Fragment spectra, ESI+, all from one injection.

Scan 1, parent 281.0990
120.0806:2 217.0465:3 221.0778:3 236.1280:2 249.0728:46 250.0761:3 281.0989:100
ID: Likely formula C12H18O6 ([M+Na]+, ion C12H18NaO6+). Confidence 0.99. Retention 2.5 min.
Peak assignments: 281.0989: C12H18NaO6+ precursor | 249.0728: C11H14NaO5+ | 221.0778: C10H14NaO4+

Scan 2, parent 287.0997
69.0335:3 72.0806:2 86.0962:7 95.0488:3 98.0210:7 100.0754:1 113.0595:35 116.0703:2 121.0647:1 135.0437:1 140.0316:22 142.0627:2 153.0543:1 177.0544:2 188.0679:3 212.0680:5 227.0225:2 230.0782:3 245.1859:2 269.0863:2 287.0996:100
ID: Likely formula C13H16N2O4 ([M+Na]+, ion C13H16N2NaO4+). Class: Carboxylic acids and derivatives. Confidence 0.97. Retention 2.5 min.
Peak assignments: 287.0996: C13H16N2NaO4+ precursor | 230.0782: C11H13NNaO3+ | 212.0680: C11H11NNaO2+ | 188.0679: C9H11NNaO2+ | 177.0544: C10H9O3+ | 153.0543: C8H9O3+ | 142.0627: C8H9NNa+ | 140.0316: C4H7NNaO3+ | 116.0703: C5H10NO2+ | 113.0595: C6H9O2+ | 98.0210: C2H5NNaO2+ | 95.0488: C6H7O+ | 86.0962: C5H12N+ | 72.0806: C4H10N+ | 69.0335: C4H5O+
Candidates for C13H16N2O4 [M+Na]+, with the chance of each: 0.13 2-[[(2S)-2-acetamido-3-phenylpropanoyl]amino]acetic acid, CC(=O)NC(Cc1ccccc1)C(=O)NCC(=O)O | 0.87 not listed

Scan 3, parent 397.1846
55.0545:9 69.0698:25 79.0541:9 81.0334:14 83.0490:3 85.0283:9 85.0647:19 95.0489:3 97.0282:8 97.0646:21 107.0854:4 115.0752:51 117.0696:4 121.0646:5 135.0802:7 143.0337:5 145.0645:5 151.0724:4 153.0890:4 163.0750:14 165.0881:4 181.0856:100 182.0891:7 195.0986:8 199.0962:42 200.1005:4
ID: Composition C20H29O8+; not identified further. Confidence 0.99. Retention 2.6 min.
Peak assignments: 199.0962: C10H15O4+ | 181.0856: C10H13O3+ | 163.0750: C10H11O2+ | 145.0645: C10H9O+ | 143.0337: C6H7O4+ | 135.0802: C9H11O+ | 121.0646: C8H9O+ | 117.0696: C9H9+ | 115.0752: C6H11O2+ | 97.0646: C6H9O+ | 97.0282: C5H5O2+ | 85.0647: C5H9O+ | 85.0283: C4H5O2+ | 81.0334: C5H5O+ | 79.0541: C6H7+ | 69.0698: C5H9+ | 55.0545: C4H7+

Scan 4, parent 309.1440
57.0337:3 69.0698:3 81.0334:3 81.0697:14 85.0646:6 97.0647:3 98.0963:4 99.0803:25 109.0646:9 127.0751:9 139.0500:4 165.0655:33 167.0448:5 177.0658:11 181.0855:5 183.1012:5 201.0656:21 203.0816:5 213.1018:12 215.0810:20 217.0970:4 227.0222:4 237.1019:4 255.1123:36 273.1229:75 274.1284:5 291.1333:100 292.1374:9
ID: Likely formula C15H20N2O5 ([M+H]+, ion C15H21N2O5+). Confidence 0.79. Retention 2.6 min.
Peak assignments: 291.1333: C15H19N2O4+ | 273.1229: C15H17N2O3+ | 255.1123: C15H15N2O2+ | 217.0970: C12H13N2O2+ | 215.0810: C12H11N2O2+ | 213.1018: C13H13N2O+ | 203.0816: C11H11N2O2+ | 183.1012: C10H15O3+ | 181.0855: C10H13O3+ | 177.0658: C9H9N2O2+ | 167.0448: C7H7N2O3+ | 165.0655: C8H9N2O2+ | 127.0751: C7H11O2+ | 109.0646: C7H9O+ | 99.0803: C6H11O+ | 98.0963: C6H12N+ | 85.0646: C5H9O+ | 81.0697: C6H9+

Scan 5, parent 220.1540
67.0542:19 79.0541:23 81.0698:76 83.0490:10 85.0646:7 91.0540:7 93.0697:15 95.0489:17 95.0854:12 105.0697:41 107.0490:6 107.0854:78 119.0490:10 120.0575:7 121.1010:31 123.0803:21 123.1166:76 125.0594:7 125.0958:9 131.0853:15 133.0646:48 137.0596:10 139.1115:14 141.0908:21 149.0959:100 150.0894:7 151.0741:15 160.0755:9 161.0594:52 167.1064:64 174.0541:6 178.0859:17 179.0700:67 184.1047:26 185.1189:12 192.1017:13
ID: Likely formula C10H18O4 ([M+NH4]+, ion C10H22NO4+). Confidence 1.00. Retention 2.7 min.
Peak assignments: 167.1064: C10H15O2+ | 149.0959: C10H13O+ | 141.0908: C8H13O2+ | 139.1115: C9H15O+ | 131.0853: C10H11+ | 125.0958: C8H13O+ | 125.0594: C7H9O2+ | 123.1166: C9H15+ | 123.0803: C8H11O+ | 121.1010: C9H13+ | 119.0490: C8H7O+ | 107.0854: C8H11+ | 107.0490: C7H7O+ | 105.0697: C8H9+ | 95.0854: C7H11+ | 95.0489: C6H7O+ | 93.0697: C7H9+ | 91.0540: C7H7+ | 85.0646: C5H9O+ | 83.0490: C5H7O+ | 81.0698: C6H9+ | 79.0541: C6H7+ | 67.0542: C5H7+

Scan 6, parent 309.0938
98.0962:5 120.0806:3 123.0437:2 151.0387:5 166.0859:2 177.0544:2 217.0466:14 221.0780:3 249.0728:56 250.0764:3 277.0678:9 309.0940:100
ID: Likely formula C13H18O7 ([M+Na]+, ion C13H18NaO7+). Confidence 0.98. Retention 2.7 min.
Peak assignments: 309.0940: C13H18NaO7+ precursor | 277.0678: C12H14NaO6+ | 249.0728: C11H14NaO5+ | 221.0780: C10H14NaO4+ | 217.0466: C10H10NaO4+ | 151.0387: C8H7O3+

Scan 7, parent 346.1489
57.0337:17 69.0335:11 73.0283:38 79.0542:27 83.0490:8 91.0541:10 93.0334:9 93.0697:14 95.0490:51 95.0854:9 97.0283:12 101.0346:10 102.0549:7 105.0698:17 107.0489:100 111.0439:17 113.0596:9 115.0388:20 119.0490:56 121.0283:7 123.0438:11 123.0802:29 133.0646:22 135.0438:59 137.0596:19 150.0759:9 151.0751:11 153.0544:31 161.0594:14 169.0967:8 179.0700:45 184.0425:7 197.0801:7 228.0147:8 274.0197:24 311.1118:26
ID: Composition C15H24NO8+; not identified further. Confidence 1.00. Retention 2.8 min.
Peak assignments: 311.1118: C15H19O7+ | 197.0801: C10H13O4+ | 179.0700: C10H11O3+ | 161.0594: C10H9O2+ | 153.0544: C8H9O3+ | 151.0751: C9H11O2+ | 150.0759: C5H12NO4+ | 137.0596: C8H9O2+ | 135.0438: C8H7O2+ | 133.0646: C9H9O+ | 123.0802: C8H11O+ | 123.0438: C7H7O2+ | 121.0283: C7H5O2+ | 119.0490: C8H7O+ | 115.0388: C5H7O3+ | 113.0596: C6H9O2+ | 111.0439: C6H7O2+ | 107.0489: C7H7O+ | 105.0698: C8H9+ | 97.0283: C5H5O2+ | 95.0854: C7H11+ | 95.0490: C6H7O+ | 93.0697: C7H9+ | 93.0334: C6H5O+ | 91.0541: C7H7+ | 83.0490: C5H7O+ | 79.0542: C6H7+ | 73.0283: C3H5O2+ | 69.0335: C4H5O+ | 57.0337: C3H5O+

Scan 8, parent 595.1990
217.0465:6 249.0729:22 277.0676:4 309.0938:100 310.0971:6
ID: Composition C26H36NaO14+; not identified further. Confidence 0.99. Retention 2.8 min.
Peak assignments: 309.0938: C13H18NaO7+ | 277.0676: C12H14NaO6+ | 249.0729: C11H14NaO5+ | 217.0465: C10H10NaO4+

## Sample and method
Source: Alternaria
Acquired on: Q Exactive
Study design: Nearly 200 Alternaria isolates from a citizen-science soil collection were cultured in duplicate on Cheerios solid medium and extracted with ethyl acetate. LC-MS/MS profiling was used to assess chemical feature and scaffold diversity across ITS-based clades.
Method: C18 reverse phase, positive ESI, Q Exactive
Extract: ethyl acetate
Material: fungal culture extract
Time: 3 weeks
Study: Chemical and Genetic Fungal Diversity
